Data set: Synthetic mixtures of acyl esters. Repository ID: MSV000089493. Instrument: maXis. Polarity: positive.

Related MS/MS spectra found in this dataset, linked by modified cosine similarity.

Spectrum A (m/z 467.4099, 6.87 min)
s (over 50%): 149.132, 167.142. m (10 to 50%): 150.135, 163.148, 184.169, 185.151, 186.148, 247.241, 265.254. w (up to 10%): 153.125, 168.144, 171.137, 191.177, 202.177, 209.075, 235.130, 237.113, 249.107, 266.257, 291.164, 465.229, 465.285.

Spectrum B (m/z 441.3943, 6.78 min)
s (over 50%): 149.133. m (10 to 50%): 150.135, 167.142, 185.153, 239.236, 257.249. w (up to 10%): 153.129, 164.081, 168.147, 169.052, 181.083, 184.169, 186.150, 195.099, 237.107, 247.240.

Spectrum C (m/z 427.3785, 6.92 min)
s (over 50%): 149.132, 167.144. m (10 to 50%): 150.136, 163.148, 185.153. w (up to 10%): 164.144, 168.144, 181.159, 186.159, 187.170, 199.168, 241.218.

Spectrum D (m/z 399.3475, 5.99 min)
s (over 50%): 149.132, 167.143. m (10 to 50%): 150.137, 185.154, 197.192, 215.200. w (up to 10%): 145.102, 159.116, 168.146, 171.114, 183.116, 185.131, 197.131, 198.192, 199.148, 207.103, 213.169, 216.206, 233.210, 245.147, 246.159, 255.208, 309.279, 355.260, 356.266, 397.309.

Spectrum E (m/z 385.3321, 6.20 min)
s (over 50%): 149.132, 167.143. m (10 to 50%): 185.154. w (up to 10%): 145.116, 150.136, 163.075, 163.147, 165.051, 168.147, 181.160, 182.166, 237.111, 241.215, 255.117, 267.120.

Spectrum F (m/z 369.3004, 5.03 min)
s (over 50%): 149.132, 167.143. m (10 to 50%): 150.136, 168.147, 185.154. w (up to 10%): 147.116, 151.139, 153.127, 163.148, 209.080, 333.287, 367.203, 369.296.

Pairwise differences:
F to E: +16.032, +CH4
F to C: +58.078, +C4H10
F to B: +72.094, +C5H12
B to A: +26.016, +C2H2
D to B: +42.047, +C3H6

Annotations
F: Lipid *OC(CCCCCCCC)CC(=O)O with * = one 11:1 acyl chain (C22H40O4, [M+H]+), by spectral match.
E: Ion C23H45O4+, likely [M+H]+ of C23H44O4; structure open. Likely class: Fatty Acyls. Confidence 0.98.
C: Ion C26H51O4+, likely [M+H]+ of C26H50O4; structure open. Likely class: Fatty Acyls.
B: Level 2: 3-hydroxy undecanoic acid-C16:0 | C27H52O4 | [M+H]+ | CCCCCCCCCCCCCCCC(=O)OC(CCCCCCCC)CC(=O)O Branching and double-bond position are not determined by this spectrum.
A: [M+H]+ of *OC(CCCCCCCC)CC(=O)O with * = one 18:1 acyl chain, C29H54O4; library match, given at the level the spectrum supports.
D: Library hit: CCCCCCCCCCCCC(=O)OC(CCCCCCCC)CC(=O)O; C24H46O4; [M+H]+. Branching and double-bond position are not determined by this spectrum.
